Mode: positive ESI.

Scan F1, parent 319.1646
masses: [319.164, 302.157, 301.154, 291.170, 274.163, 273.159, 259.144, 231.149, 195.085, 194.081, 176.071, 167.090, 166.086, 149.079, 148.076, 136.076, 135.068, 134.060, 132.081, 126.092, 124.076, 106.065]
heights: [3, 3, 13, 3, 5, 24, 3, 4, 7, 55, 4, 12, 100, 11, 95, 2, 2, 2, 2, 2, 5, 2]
assignment: ["precursor", null, "C17H21N2O3+", null, null, "C16H21N2O2+", null, "C14H19N2O+", null, "C10H12NO3+", null, null, "C9H12NO2+", null, "C9H10NO+", null, null, null, null, null, "C7H10NO+", null]
Which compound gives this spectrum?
Composition C17H23N2O4+; not identified further. tR 3.0 min.

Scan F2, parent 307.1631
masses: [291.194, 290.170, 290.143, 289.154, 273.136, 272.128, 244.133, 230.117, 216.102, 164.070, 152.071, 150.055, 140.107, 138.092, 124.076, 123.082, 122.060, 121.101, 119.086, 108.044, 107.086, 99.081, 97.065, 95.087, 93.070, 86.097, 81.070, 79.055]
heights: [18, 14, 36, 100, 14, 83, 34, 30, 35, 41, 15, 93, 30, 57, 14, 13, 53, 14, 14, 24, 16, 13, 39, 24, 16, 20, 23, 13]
assignment: [null, null, null, "C16H21N2O3+", "C16H19NO3+•", "C16H18NO3+", "C15H18NO2+", "C14H16NO2+", "C13H14NO2+", "C9H10NO2+", "C8H10NO2+", "C8H8NO2+", "C8H14NO+", "C8H12NO+", "C7H10NO+", null, "C7H8NO+", "C9H13+", "C9H11+", "C6H6NO+", "C8H11+", "C6H11O+", "C6H9O+", "C7H11+", "C7H9+", "C5H12N+", "C6H9+", "C6H7+"]
Identity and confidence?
Composition C16H23N2O4+; not identified further. tR 3.0 min.

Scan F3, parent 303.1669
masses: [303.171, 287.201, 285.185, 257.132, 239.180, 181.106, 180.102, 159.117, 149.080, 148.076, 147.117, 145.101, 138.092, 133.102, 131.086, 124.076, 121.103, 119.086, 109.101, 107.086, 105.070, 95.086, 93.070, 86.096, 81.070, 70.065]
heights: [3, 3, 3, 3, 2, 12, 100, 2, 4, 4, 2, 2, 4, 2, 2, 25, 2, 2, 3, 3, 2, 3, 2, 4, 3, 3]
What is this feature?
Not annotated. tR 3.0 min.

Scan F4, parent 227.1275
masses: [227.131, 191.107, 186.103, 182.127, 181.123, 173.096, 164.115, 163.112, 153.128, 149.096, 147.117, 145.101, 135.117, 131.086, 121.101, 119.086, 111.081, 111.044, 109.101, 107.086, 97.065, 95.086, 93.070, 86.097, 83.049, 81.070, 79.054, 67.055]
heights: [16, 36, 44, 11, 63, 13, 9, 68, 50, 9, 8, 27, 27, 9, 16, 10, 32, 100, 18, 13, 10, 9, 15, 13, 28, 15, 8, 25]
assignment: [null, "C12H15O2+", null, null, "C11H17O2+", "C12H13O+", null, "C11H15O+", "C10H17O+", "C10H13O+", "C11H15+", "C11H13+", "C10H15+", "C10H11+", "C9H13+", "C9H11+", "C7H11O+", "C6H7O2+", "C8H13+", "C8H11+", "C6H9O+", "C7H11+", "C7H9+", null, "C5H7O+", "C6H9+", "C6H7+", "C5H7+"]
Which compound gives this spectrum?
Formula only (level 4): ion C12H19O4+; adduct uncertain. tR 3.1 min.

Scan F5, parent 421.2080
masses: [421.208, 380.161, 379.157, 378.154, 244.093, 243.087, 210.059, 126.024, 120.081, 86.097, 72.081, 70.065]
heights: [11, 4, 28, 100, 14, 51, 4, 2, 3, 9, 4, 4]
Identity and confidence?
No annotation. tR 3.1 min.

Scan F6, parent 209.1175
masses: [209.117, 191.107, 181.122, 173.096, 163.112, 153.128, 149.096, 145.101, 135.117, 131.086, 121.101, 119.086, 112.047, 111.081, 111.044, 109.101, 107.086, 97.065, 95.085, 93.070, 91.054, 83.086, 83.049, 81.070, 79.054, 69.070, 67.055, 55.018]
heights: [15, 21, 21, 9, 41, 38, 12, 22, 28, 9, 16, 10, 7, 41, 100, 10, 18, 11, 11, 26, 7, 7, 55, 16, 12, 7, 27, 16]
assignment: ["precursor", "C12H15O2+", "C11H17O2+", "C12H13O+", "C11H15O+", "C10H17O+", "C10H13O+", "C11H13+", "C10H15+", "C10H11+", "C9H13+", "C9H11+", null, "C7H11O+", "C6H7O2+", "C8H13+", "C8H11+", "C6H9O+", "C7H11+", "C7H9+", "C7H7+", "C6H11+", "C5H7O+", "C6H9+", "C6H7+", "C5H9+", "C5H7+", "C3H3O+"]
Which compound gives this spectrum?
Composition C12H17O3+; not identified further. Possibly formed in the source. tR 3.1 min.

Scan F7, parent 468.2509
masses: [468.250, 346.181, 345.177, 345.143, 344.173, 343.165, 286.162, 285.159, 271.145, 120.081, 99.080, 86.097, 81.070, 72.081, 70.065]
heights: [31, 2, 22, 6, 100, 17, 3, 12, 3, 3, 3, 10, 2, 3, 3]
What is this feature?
No annotation. tR 3.1 min.

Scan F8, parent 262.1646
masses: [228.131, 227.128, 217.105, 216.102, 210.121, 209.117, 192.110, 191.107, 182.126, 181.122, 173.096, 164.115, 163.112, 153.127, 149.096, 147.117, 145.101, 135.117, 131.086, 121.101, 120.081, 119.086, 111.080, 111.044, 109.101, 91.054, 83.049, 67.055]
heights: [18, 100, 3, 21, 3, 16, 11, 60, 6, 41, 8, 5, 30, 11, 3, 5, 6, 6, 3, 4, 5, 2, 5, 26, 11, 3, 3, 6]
assignment: [null, "C12H19O4+", null, null, null, "C12H17O3+", null, "C12H15O2+", null, "C11H17O2+", "C12H13O+", null, "C11H15O+", "C10H17O+", null, "C11H15+", "C11H13+", "C10H15+", null, "C9H13+", null, null, "C7H11O+", "C6H7O2+", "C8H13+", null, null, "C5H7+"]
Which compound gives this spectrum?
C12H24NO5+; most likely C12H20O5 as [M+NH4]+. No structure assigned. tR 3.1 min.
Chance of each structure for C12H20O5 [M+NH4]+: 4-Oxododecanedioic acid, O=C(O)CCCCCCCC(=O)CCC(=O)O: 0.30 | 6-Oxododecanedioic acid, O=C(O)CCCCCC(=O)CCCCC(=O)O: 0.04 | not listed: 0.66

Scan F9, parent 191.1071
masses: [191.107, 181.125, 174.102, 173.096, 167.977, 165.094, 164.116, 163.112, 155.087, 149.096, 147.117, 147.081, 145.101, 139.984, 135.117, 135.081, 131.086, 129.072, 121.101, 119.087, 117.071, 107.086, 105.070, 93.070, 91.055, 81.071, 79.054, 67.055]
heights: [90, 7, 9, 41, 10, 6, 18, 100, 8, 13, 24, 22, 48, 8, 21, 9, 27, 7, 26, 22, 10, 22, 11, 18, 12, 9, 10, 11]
assignment: ["precursor", null, null, "C12H13O+", null, null, null, "C11H15O+", null, "C10H13O+", "C11H15+", "C10H11O+", "C11H13+", null, "C10H15+", "C9H11O+", "C10H11+", null, "C9H13+", null, null, "C8H11+", "C8H9+", "C7H9+", "C7H7+", "C6H9+", "C6H7+", "C5H7+"]
Annotation?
Composition C12H15O2+; not identified further. tR 3.1 min.

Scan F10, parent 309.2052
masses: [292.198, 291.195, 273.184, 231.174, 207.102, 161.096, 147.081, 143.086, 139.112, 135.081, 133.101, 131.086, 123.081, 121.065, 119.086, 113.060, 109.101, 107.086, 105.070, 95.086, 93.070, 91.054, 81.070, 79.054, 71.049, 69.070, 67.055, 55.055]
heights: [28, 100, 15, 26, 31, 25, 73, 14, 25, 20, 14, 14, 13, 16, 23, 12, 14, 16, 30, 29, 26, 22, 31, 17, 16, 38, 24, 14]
assignment: [null, "C18H27O3+", "C18H25O2+", "C16H23O+", "C12H15O3+", "C11H13O+", "C10H11O+", "C11H11+", "C9H15O+", "C9H11O+", "C10H13+", "C10H11+", "C8H11O+", "C8H9O+", "C9H11+", "C6H9O2+", "C8H13+", "C8H11+", "C8H9+", "C7H11+", "C7H9+", "C7H7+", "C6H9+", "C6H7+", "C4H7O+", "C5H9+", "C5H7+", "C4H7+"]
Identity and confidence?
Composition C18H29O4+; not identified further. tR 3.1 min.

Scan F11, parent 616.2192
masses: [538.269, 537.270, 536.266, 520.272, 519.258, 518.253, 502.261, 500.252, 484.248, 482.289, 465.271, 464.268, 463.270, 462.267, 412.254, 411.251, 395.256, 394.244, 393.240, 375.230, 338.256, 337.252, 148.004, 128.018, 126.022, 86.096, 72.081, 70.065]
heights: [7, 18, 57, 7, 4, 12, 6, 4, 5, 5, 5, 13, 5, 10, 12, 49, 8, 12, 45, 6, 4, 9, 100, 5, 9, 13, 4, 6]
assignment: [null, null, "C26H43NNaO7S+", "C26H43NNaO6S+", null, "C26H41NNaO6S+", "C22H41NNaO10+", null, null, null, null, null, "C23H43O7S+", null, null, "C24H36NaO4+", "C24H36NaO3+", null, null, null, null, null, "C2H7NNaO3S+", "CH6NO6+", "C2H8NO3S+", "C5H12N+", null, "C4H8N+"]
Best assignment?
C26H43NNaO10S2+; most likely C26H43NO10S2 as [M+Na]+. No structure assigned. tR 3.1 min.

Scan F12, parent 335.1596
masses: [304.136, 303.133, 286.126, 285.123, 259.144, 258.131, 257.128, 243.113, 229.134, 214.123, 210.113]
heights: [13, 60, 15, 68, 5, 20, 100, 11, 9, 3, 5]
assignment: [null, "C16H19N2O4+", null, "C16H17N2O3+", "C15H19N2O2+", null, "C15H17N2O2+", "C14H15N2O2+", "C14H17N2O+", null, "C11H16NO3+"]
What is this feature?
C17H23N2O5+; most likely C17H22N2O5 as [M+H]+. No structure assigned. tR 3.1 min.

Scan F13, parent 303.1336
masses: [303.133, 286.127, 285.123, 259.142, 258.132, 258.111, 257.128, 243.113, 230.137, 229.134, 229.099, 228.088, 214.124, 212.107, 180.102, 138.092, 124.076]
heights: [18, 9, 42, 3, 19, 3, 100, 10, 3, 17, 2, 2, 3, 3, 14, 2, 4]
assignment: ["precursor", null, "C16H17N2O3+", null, null, null, "C15H17N2O2+", "C14H15N2O2+", null, "C14H17N2O+", null, null, null, null, "C10H14NO2+", null, "C7H10NO+"]
What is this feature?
Composition C16H19N2O4+; not identified further. tR 3.1 min.

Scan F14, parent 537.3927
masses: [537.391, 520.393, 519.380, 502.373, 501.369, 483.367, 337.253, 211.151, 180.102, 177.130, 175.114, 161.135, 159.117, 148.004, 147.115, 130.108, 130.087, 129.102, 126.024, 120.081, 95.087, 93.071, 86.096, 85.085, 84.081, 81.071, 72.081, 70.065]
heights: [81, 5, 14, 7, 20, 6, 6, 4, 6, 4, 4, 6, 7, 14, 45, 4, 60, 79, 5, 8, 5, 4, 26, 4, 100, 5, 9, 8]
assignment: ["precursor", null, "C30H51N2O5+", null, "C30H49N2O4+", "C28H51O6+", null, null, "C10H14NO2+", null, null, null, "C12H15+", null, null, null, "C6H12NO2+", "C6H13N2O+", null, "C8H10N+", null, "C7H9+", "C5H12N+", null, "C5H10N+", "C6H9+", "C4H10N+", "C4H8N+"]
Identity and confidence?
C30H53N2O6+; most likely C30H52N2O6 as [M+H]+. No structure assigned. Likely class: Steroids and steroid derivatives. tR 3.1 min.
Chance of each structure for C30H52N2O6 [M+H]+: Lys-bMCA, CC(CCC(=O)NC(CCCCN)C(=O)O)C1CCC2C3C(O)C(O)C4CC(O)CCC4(C)C3CCC12C (in silico): 0.07 | Lys-CA, CC(CCC(=O)NC(CCCCN)C(=O)O)C1CCC2C3C(O)CC4CC(O)CCC4(C)C3CC(O)C12C: 0.05 | not listed: 0.88

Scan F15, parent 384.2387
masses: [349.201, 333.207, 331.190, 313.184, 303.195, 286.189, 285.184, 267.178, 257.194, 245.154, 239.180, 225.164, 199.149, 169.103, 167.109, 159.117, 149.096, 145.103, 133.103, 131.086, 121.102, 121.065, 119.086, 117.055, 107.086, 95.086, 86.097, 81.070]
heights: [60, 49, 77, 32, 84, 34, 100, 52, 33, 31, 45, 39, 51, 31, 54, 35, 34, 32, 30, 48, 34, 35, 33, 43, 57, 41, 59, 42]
assignment: ["C20H29O5+", null, "C20H27O4+", null, "C19H27O3+", null, "C19H25O2+", null, null, null, "C18H23+", "C17H21+", "C15H19+", null, null, "C12H15+", "C10H13O+", null, null, "C10H11+", "C9H13+", "C8H9O+", "C9H11+", "C5H9O3+", "C8H11+", "C7H11+", null, "C6H9+"]
What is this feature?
Composition C20H34NO6+; not identified further. tR 3.2 min.

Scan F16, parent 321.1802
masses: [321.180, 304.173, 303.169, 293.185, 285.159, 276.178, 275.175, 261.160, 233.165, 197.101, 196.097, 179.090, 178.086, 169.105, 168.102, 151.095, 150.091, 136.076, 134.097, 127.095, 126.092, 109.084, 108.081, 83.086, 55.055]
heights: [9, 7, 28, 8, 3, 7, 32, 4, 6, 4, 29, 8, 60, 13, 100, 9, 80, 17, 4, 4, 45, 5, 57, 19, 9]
assignment: ["precursor", null, "C17H23N2O3+", "C16H25N2O3+", null, null, "C16H23N2O2+", null, "C14H21N2O+", null, "C10H14NO3+", null, "C10H12NO2+", null, "C9H14NO2+", null, "C9H12NO+", "C8H10NO+", "C9H12N+", null, "C7H12NO+", null, "C7H10N+", "C6H11+", "C4H7+"]
Identity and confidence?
Composition C17H25N2O4+; not identified further. tR 3.2 min.

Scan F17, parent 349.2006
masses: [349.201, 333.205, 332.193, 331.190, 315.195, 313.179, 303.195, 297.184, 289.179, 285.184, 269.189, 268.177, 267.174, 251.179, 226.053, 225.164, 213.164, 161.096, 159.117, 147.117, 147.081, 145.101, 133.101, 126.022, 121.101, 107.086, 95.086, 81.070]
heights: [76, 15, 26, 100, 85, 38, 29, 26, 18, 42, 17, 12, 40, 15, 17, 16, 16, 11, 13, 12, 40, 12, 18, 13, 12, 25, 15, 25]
assignment: ["precursor", null, null, "C20H27O4+", null, "C20H25O3+", "C19H27O3+", null, "C18H25O3+", "C19H25O2+", "C19H25O+", null, "C19H23O+", "C19H23+", null, "C17H21+", "C16H21+", "C11H13O+", "C12H15+", "C11H15+", "C10H11O+", "C11H13+", "C10H13+", null, "C9H13+", "C8H11+", "C7H11+", "C6H9+"]
Annotation?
Composition C20H29O5+; not identified further. tR 3.2 min.

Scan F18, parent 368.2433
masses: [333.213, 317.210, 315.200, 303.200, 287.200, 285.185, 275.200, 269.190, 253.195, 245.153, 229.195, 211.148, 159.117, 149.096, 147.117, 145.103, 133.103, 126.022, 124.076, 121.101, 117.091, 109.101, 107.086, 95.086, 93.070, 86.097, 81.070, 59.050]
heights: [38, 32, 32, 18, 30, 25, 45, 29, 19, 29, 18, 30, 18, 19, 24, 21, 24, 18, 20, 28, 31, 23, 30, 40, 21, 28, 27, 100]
assignment: [null, null, null, null, "C19H27O2+", "C19H25O2+", "C18H27O2+", "C19H25O+", "C19H25+", null, "C17H25+", null, "C12H15+", "C10H13O+", "C11H15+", null, null, null, null, "C9H13+", "C6H13O2+", "C8H13+", "C8H11+", "C7H11+", "C7H9+", null, "C6H9+", "C3H7O+"]
Identity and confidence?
Composition C20H34NO5+; not identified further. tR 3.3 min.

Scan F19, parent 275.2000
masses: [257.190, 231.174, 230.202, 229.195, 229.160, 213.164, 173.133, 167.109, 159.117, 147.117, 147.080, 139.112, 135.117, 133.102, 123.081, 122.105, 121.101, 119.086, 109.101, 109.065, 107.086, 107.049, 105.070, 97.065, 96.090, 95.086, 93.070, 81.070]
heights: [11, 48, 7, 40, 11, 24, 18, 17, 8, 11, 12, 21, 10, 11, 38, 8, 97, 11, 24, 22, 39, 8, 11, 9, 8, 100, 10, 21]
assignment: ["C18H25O+", "C16H23O+", null, "C17H25+", null, "C16H21+", "C13H17+", null, "C12H15+", "C11H15+", "C10H11O+", "C9H15O+", "C10H15+", "C10H13+", "C8H11O+", null, "C9H13+", "C9H11+", "C8H13+", "C7H9O+", "C8H11+", "C7H7O+", "C8H9+", "C6H9O+", null, "C7H11+", "C7H9+", "C6H9+"]
Best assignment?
Composition C18H27O2+; not identified further. tR 3.3 min.

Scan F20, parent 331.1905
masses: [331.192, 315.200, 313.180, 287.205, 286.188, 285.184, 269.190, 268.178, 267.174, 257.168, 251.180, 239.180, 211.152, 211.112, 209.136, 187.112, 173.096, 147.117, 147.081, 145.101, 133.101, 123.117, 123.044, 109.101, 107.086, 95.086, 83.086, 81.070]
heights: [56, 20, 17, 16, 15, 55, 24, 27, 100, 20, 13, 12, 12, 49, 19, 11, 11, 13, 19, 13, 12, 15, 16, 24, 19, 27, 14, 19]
assignment: ["precursor", null, "C20H25O3+", null, null, "C19H25O2+", "C19H25O+", null, "C19H23O+", null, "C19H23+", "C18H23+", null, "C15H15O+", null, "C13H15O+", "C12H13O+", "C11H15+", "C10H11O+", "C11H13+", "C10H13+", "C9H15+", "C7H7O2+", "C8H13+", "C8H11+", "C7H11+", "C6H11+", "C6H9+"]
Best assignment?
Composition C20H27O4+; not identified further. tR 3.3 min.

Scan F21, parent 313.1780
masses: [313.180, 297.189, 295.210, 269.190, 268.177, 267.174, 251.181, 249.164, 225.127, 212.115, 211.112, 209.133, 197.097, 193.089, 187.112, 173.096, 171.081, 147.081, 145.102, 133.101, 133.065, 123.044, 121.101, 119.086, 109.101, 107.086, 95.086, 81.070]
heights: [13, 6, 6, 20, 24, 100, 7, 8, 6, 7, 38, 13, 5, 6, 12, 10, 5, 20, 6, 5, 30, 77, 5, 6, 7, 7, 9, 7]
assignment: ["precursor", null, null, "C19H25O+", null, "C19H23O+", null, "C19H21+", "C16H17O+", null, "C15H15O+", "C16H17+", "C14H13O+", null, "C13H15O+", "C12H13O+", "C12H11O+", "C10H11O+", "C11H13+", "C10H13+", "C9H9O+", "C7H7O2+", "C9H13+", "C9H11+", "C8H13+", "C8H11+", "C7H11+", "C6H9+"]
Which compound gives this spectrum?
Composition C20H25O3+; not identified further. tR 3.3 min.

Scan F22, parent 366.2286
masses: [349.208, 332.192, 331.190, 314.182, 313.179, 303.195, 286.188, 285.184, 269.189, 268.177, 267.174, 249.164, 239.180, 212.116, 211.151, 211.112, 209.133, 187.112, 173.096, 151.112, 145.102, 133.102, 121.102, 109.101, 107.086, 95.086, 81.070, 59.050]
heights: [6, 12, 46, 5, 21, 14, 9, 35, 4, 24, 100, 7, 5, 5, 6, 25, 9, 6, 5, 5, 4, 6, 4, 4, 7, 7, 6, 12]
assignment: [null, null, "C20H27O4+", null, "C20H25O3+", "C19H27O3+", null, "C19H25O2+", null, null, "C19H23O+", "C19H21+", "C18H23+", null, null, null, null, "C13H15O+", "C12H13O+", "C10H15O+", "C11H13+", "C10H13+", null, "C8H13+", "C8H11+", "C7H11+", "C6H9+", "C3H7O+"]
Annotation?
C20H32NO5+; most likely C20H28O5 as [M+NH4]+. No structure assigned. tR 3.4 min.

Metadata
Sample origin: Mus musculus
Mass spectrometer: Q-Exactive
Preparation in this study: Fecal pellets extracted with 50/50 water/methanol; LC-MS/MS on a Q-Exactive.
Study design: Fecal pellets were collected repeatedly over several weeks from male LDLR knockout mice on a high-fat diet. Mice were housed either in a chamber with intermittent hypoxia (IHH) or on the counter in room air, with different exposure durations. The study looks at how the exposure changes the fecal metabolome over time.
Sample: latitude and longitude as deposited: 32.84 N, 117.26 W; genotype: LDLR knockout; cage: 9; material: feces; dose: 4 weeks; medium: high-fat diet; treatment: intermittent hypoxia (IHH); extract: 50/50 water/methanol; setting: In chamber; time: collection 2
Study: Mouse Fecal Metabolites
Keywords: Mouse, Fecal, Feces
